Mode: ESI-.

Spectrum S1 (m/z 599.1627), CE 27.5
93.0344 195 C6H5O-
137.0244 999 C7H5O3-
299.0775 282 C13H15O8-
Interpretation: Ion formula C26H31O16-; adduct and structure open. Confidence 1.00.

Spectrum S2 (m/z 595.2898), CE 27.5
70.9423 18
78.9591 288 O3P-
96.9693 34
152.9958 755 C3H6O5P-
208.1176 18
223.0019 77 C6H8O7P-
241.0116 248 C6H10O8P-
279.2332 878 C18H31O2-
315.0486 84 C9H16O10P-
595.2903 999 C27H48O12P- precursor
Interpretation: lysophosphatidylinositol; LPI 18:2; C27H49O12P; [M-H]-. The chain is known only by its carbons and double bonds.

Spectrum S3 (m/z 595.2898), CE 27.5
78.9590 228 O3P-
96.9695 52 H2O4P-
116.9283 36
152.9959 480 C3H6O5P-
241.0119 334 C6H10O8P-
279.2330 929 C18H31O2-
315.0486 52 C9H16O10P-
595.2897 999 C27H48O12P- precursor
Interpretation: lysophosphatidylinositol; LPI 18:2; C27H49O12P; [M-H]-. The chain is known only by its carbons and double bonds.

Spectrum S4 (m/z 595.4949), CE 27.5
59.0138 39
155.1078 136 C9H15O2-
279.2328 146 C18H31O2-
297.2437 999 C18H33O3-
Interpretation: Ion formula C36H67O6-; adduct and structure open. Class: Fatty Acyls. Confidence 1.00.

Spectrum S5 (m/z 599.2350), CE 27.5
57.0345 631 C3H5O-
59.0138 799 C2H3O2-
71.0138 78 C3H3O2-
73.0294 105 C3H5O2-
99.0451 999 C5H7O2-
101.0243 246 C4H5O3-
125.0243 563 C6H5O3-
143.0346 105 C6H7O4-
203.0560 83 C8H11O6-
555.2460 132 C27H39O12- (CO2 lost)
Interpretation: Ion formula C28H39O14-; adduct and structure open. Confidence 0.99.
Structure candidates, most likely first: Cc1cc(=O)c(OC2OC(COC(=O)CC(C)(O)CC(=O)O)C(O)C(O)C2O)cc2c1CC(C(C)(C)O)CC2 as [M+HCOO]-: 14%; CC1=CC(=O)CC(C)(C)C1C=CC(C)OC1OC(COC(=O)CC(=O)O)C(O)C(OC(=O)CC(C)(O)CC(=O)O)C1O as [M-H]- (in silico): 13%; not listed: 73%

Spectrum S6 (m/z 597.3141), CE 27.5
59.0138 136 C2H3O2-
71.0138 106 C3H3O2-
75.0087 83 C2H3O3-
85.0294 69 C4H5O2-
101.0244 116 C4H5O3-
113.0243 61 C5H5O3-
287.2233 422 C16H31O4-
431.2669 125 C22H39O8-
449.2765 858 C22H41O9-
597.3138 999 C27H49O14- precursor
Interpretation: C27H49O14-; most likely C27H50O14 as [M-H]-. No structure assigned. Confidence 0.99.

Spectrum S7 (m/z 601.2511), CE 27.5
57.0345 864 C3H5O-
59.0138 811 C2H3O2-
89.0244 29
99.0451 999 C5H7O2-
101.0243 178 C4H5O3-
125.0244 482 C6H5O3-
143.0345 45 C6H7O4-
163.0398 44 C9H7O3-
455.2283 32
557.2590 137
Interpretation: C28H41O14-; most likely C28H42O14 as [M-H]-. No structure assigned. Confidence 0.98.

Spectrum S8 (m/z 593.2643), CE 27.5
79.9574 142
80.9651 368 HO3S-
94.9808 114 CH3O3S-
125.0242 49 C6H5O3-
148.9912 58 C4H5O4S-
152.9863 87 C3H5O5S-
164.9860 148 C4H5O5S-
206.9974 42 C6H7O6S-
225.0077 281 C6H9O7S-
593.2640 999 C27H45O12S- precursor
Interpretation: C27H45O12S-; most likely C27H46O12S as [M-H]-. No structure assigned. Confidence 0.96.

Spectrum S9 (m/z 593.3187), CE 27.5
57.0345 180 C3H5O-
59.0138 161 C2H3O2-
71.0139 89 C3H3O2-
99.0451 80 C5H7O2-
101.0245 96 C4H5O3-
287.2232 233 C16H31O4-
431.2658 199 C22H39O8-
449.2763 999 C22H41O9-
491.2861 140 C24H43O10-
593.3187 291 C28H49O13- precursor
Interpretation: C28H49O13-; most likely C28H50O13 as [M-H]-. No structure assigned. Confidence 0.99.

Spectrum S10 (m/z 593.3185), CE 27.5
57.0350 161 C3H5O-
59.0144 80 C2H3O2-
99.0451 93 C5H7O2-
101.0243 73 C4H5O3-
125.0245 71 C6H5O3-
287.2230 249 C16H31O4-
431.2647 186 C22H39O8-
449.2761 999 C22H41O9-
491.2870 167 C24H43O10-
593.3174 297 C28H49O13- precursor
Interpretation: Ion formula C28H49O13-; adduct and structure open. Confidence 0.99.

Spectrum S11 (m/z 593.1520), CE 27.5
227.0350 68 C13H7O4-
255.0301 220
256.0381 30
257.0465 27 C14H9O5-
284.0329 999 C15H8O6-•
285.0407 288 C15H9O6-
593.1519 708 C27H29O15- precursor
Interpretation: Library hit: kaempferol-3-O-rutinoside; C27H30O15; [M-H]-; CC1OC(OCC2OC(Oc3c(-c4ccc(O)cc4)oc4cc(O)cc(O)c4c3=O)C(O)C(O)C2O)C(O)C(O)C1O. The spectrum does not separate it from Kaempferol-7-O-neohesperidoside (CC1OC(OC2C(Oc3cc(O)c4c(=O)c(O)c(-c5ccc(O)cc5)oc4c3)OC(CO)C(O)C2O)C(O)C(O)C1O). Compound class: Phenylpropanoids and polyketides / Flavonoids.

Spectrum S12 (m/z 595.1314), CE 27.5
137.0246 50 C7H5O3-
151.0039 29
178.9984 27
255.0300 90
271.0251 172
300.0276 999 C15H8O7-•
301.0355 52 C15H9O7-
595.1306 588 C26H27O16- precursor
Interpretation: C26H27O16-; most likely C26H28O16 as [M-H]-. No structure assigned. Class: Flavonoids. Confidence 0.99.
Structure candidates for C26H28O16 [M-H]-, most likely first: Quercetin 3-sambubioside, O=c1c(OC2OC(CO)C(O)C(O)C2OC2OCC(O)C(O)C2O)c(-c2ccc(O)c(O)c2)oc2cc(O)cc(O)c12: 14%; not listed: 86%

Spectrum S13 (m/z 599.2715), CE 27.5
57.0345 149 C3H5O-
59.0138 144 C2H3O2-
99.0451 175 C5H7O2-
125.0241 93 C6H5O3-
134.0373 561 C8H6O2-•
160.0166 464
175.0399 956 C10H7O3-
193.0506 503 C10H9O4-
455.1016 94
599.2709 999 C29H43O13- precursor
Interpretation: C29H43O13-; most likely C29H44O13 as [M-H]-. No structure assigned. Confidence 0.94.

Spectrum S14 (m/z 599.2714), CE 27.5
59.0139 69 C2H3O2-
99.0452 43 C5H7O2-
101.0247 61 C4H5O3-
134.0374 547 C8H6O2-•
149.0609 101 C9H9O2-
160.0166 363
175.0401 932 C10H7O3-
193.0505 445 C10H9O4-
455.0999 41
599.2712 999 C29H43O13- precursor
Interpretation: C29H43O13-; most likely C29H44O13 as [M-H]-. No structure assigned. Confidence 0.94.

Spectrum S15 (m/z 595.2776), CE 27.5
59.0139 36 C2H3O2-
73.0292 19
101.0242 28
164.0481 140 C9H8O3-•
175.0036 29
190.0273 503 C10H6O4-•
205.0506 876 C11H9O4-
223.0608 147 C11H11O5-
565.2268 70
595.2771 999 C30H43O12- precursor
Interpretation: C30H43O12-; most likely C30H44O12 as [M-H]-. No structure assigned. Confidence 0.96.
Structure candidates for C30H44O12 [M-H]-, most likely first: COc1cc(C=CC(=O)OCC2OC(OC3CC(C)C(O)(C=CC(C)O)C(C)(C)C3)C(O)C(O)C2O)cc(OC)c1O: 44%; not listed: 56%

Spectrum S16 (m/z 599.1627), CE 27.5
93.0345 196 C6H5O-
137.0244 999 C7H5O3-
299.0774 313 C13H15O8-
Interpretation: Ion formula C26H31O16-; adduct and structure open. Confidence 1.00.

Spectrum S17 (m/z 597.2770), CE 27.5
57.0345 303 C3H5O-
59.0139 479 C2H3O2-
71.0137 245 C3H3O2-
89.0244 189 C3H5O3-
99.0452 396 C5H7O2-
101.0244 489 C4H5O3-
113.0244 208 C5H5O3-
125.0244 281 C6H5O3-
453.2347 999 C20H37O11-
597.2765 619 C26H45O15- precursor
Interpretation: C26H45O15-; most likely C26H46O15 as [M-H]-. No structure assigned. Class: Saccharolipids. Confidence 0.98.

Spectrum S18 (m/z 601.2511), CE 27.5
57.0345 794 C3H5O-
59.0138 813 C2H3O2-
99.0452 999 C5H7O2-
101.0244 172 C4H5O3-
125.0242 404 C6H5O3-
143.0349 58 C6H7O4-
209.1555 49 C13H21O2-
413.2195 69 C21H33O8-
455.2298 135 C23H35O9-
557.2602 257 C27H41O12- (CO2 lost)
Interpretation: C28H41O14-; most likely C28H42O14 as [M-H]-. No structure assigned. Confidence 0.98.

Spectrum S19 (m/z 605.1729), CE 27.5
75.0087 113 C2H3O3-
85.0295 140 C4H5O2-
113.0244 189 C5H5O3-
134.0374 183 C8H6O2-•
149.0610 120 C9H9O2-
193.0507 579 C10H9O4-
249.0617 188 C9H13O8-
267.0705 188
443.1210 169 C19H23O12-
605.1737 999 C25H33O17- precursor
Interpretation: C25H33O17-; most likely C25H34O17 as [M-H]-. No structure assigned. Confidence 0.99.

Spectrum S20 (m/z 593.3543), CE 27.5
57.0344 141 C3H5O-
59.0138 999 C2H3O2-
71.0137 138 C3H3O2-
85.0294 99 C4H5O2-
99.0451 105 C5H7O2-
101.0244 195 C4H5O3-
113.0244 120 C5H5O3-
489.3435 857 C26H49O8-
507.3541 280 C26H51O9- (C3H2O3 lost)
549.3654 591 C28H53O10- (CO2 lost)
Interpretation: Ion formula C29H53O12-; adduct and structure open. Confidence 0.96.

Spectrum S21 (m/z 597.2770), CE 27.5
57.0345 397 C3H5O-
59.0138 499 C2H3O2-
71.0138 358 C3H3O2-
99.0451 360 C5H7O2-
101.0244 540 C4H5O3-
113.0243 300 C5H5O3-
125.0243 305 C6H5O3-
453.2345 999 C20H37O11-
495.2455 249 C22H39O12-
597.2750 891 C26H45O15- precursor
Interpretation: Ion formula C26H45O15-; adduct and structure open. Class: Saccharolipids. Confidence 0.99.

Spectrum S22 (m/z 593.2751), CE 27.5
57.0343 62 C3H5O-
59.0139 258 C2H3O2-
78.9590 274 O3P-
99.0453 109 C5H7O2-
152.9958 739 C3H6O5P-
223.0004 101
241.0116 242 C6H10O8P-
277.2173 617 C18H29O2-
315.0479 62
593.2728 999 C27H46O12P- precursor
Interpretation: LPI 18:3, C27H47O12P, [M-H]-; lysophosphatidylinositol by its class-specific fragments.

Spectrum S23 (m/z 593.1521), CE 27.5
108.0217 159 C6H4O2-•
109.0294 104 C6H5O2-
134.0375 146 C8H6O2-•
152.0115 999 C7H4O4-•
179.0351 61 C9H7O4-
193.0506 123 C10H9O4-
359.1503 133 C20H23O6-
399.0941 71 C17H19O11-
417.1047 221 C17H21O12-
593.1519 898 C27H29O15- precursor
Interpretation: C27H29O15-; most likely C27H30O15 as [M-H]-. No structure assigned. Class: Organooxygen compounds. Confidence 0.91.
Structure candidates for C27H30O15 [M-H]-, most likely first: COc1cc(C=CC(=O)OCC2(O)COC(OC3C(Oc4ccc(O)c(C(=O)O)c4)OCC(O)C3O)C2O)ccc1O (in silico): 10%; not listed: 90%

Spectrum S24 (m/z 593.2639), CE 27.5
57.0344 120 C3H5O-
59.0138 100 C2H3O2-
80.9651 379 HO3S-
94.9809 93 CH3O3S-
99.0452 130 C5H7O2-
125.0243 115 C6H5O3-
152.9864 100 C3H5O5S-
164.9863 138 C4H5O5S-
225.0077 264 C6H9O7S-
593.2648 999 C27H45O12S- precursor
Interpretation: C27H45O12S-; most likely C27H46O12S as [M-H]-. No structure assigned. Confidence 0.91.

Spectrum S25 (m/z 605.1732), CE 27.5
113.0243 157 C5H5O3-
134.0375 209 C8H6O2-•
149.0609 128 C9H9O2-
175.0401 817 C10H7O3-
193.0507 998 C10H9O4-
235.0612 256 C12H11O5-
295.0830 197 C14H15O7-
443.1209 499 C19H23O12-
517.1561 236 C22H29O14- (C3H4O3 lost)
605.1735 999 C25H33O17- precursor
Interpretation: C25H33O17-; most likely C25H34O17 as [M-H]-. No structure assigned. Confidence 0.97.

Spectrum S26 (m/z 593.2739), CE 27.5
78.9588 268 O3P-
96.9696 56 H2O4P-
144.9338 31
152.9958 643 C3H6O5P-
241.0118 380 C6H10O8P-
265.3327 38
277.2171 596 C18H29O2-
474.5517 41
572.9115 32
593.2736 999 C27H46O12P- precursor
Interpretation: lysophosphatidylinositol; LPI 18:3; C27H47O12P; [M-H]-. Double-bond position and branching are not determined.

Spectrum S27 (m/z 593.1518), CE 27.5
59.0138 117 C2H3O2-
71.0137 60 C3H3O2-
108.0216 181 C6H4O2-•
109.0294 110 C6H5O2-
113.0244 61 C5H5O3-
134.0373 150 C8H6O2-•
152.0115 999 C7H4O4-•
193.0507 116 C10H9O4-
417.1024 176
593.1519 759 C27H29O15- precursor
Interpretation: C27H29O15-; most likely C27H30O15 as [M-H]-. No structure assigned. Class: Organooxygen compounds. Confidence 0.91.
Structure candidates for C27H30O15 [M-H]-, most likely first: COc1cc(C=CC(=O)OCC2(O)COC(OC3C(Oc4ccc(O)c(C(=O)O)c4)OCC(O)C3O)C2O)ccc1O (in silico): 10%; not listed: 90%

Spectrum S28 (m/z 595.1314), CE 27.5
151.0033 25
178.9989 23
255.0303 92
271.0252 169
300.0278 999 C15H8O7-•
301.0357 66 C15H9O7-
595.1312 525 C26H27O16- precursor
Interpretation: C26H27O16-; most likely C26H28O16 as [M-H]-. No structure assigned. Class: Flavonoids. Confidence 0.99.
Structure candidates for C26H28O16 [M-H]-, most likely first: Quercetin 3-sambubioside, O=c1c(OC2OC(CO)C(O)C(O)C2OC2OCC(O)C(O)C2O)c(-c2ccc(O)c(O)c2)oc2cc(O)cc(O)c12: 20%; O=c1c(OC2OC(CO)C(O)C(O)C2OC2OC(CO)C(O)C2O)c(-c2ccc(O)c(O)c2)oc2cc(O)cc(O)c12: 10%; O=c1c(OC2OC(CO)C(O)C2OC2OC(CO)C(O)C(O)C2O)c(-c2ccc(O)c(O)c2)oc2cc(O)cc(O)c12: 4%; not listed: 66%

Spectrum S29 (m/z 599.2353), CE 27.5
57.0345 666 C3H5O-
59.0138 673 C2H3O2-
71.0137 181 C3H3O2-
73.0295 493 C3H5O2-
82.9541 241
99.0451 999 C5H7O2-
101.0244 528 C4H5O3-
125.0244 838 C6H5O3-
143.0350 150 C6H7O4-
203.0558 175 C8H11O6-
Interpretation: Ion formula C28H39O14-; adduct and structure open. Confidence 0.99.
Structure candidates, most likely first: Cc1cc(=O)c(OC2OC(COC(=O)CC(C)(O)CC(=O)O)C(O)C(O)C2O)cc2c1CC(C(C)(C)O)CC2 as [M+HCOO]-: 14%; CC1=CC(=O)CC(C)(C)C1C=CC(C)OC1OC(COC(=O)CC(=O)O)C(O)C(OC(=O)CC(C)(O)CC(=O)O)C1O as [M-H]- (in silico): 13%; not listed: 73%

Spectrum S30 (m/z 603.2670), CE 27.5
57.0346 712 C3H5O-
59.0139 940 C2H3O2-
61.9883 54
99.0452 999 C5H7O2-
101.0244 155 C4H5O3-
116.0505 63
125.0243 354 C6H5O3-
165.0554 228 C9H9O3-
459.2560 110
559.2996 56
Interpretation: C28H43O14-; most likely C28H44O14 as [M-H]-. No structure assigned. Confidence 0.96.

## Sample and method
Study organism: Astragalus membranaceus
Instrument: Q Exactive
Title: Reference metabolome of Astragalus membranaceus, several tissues, redundant spectra removed
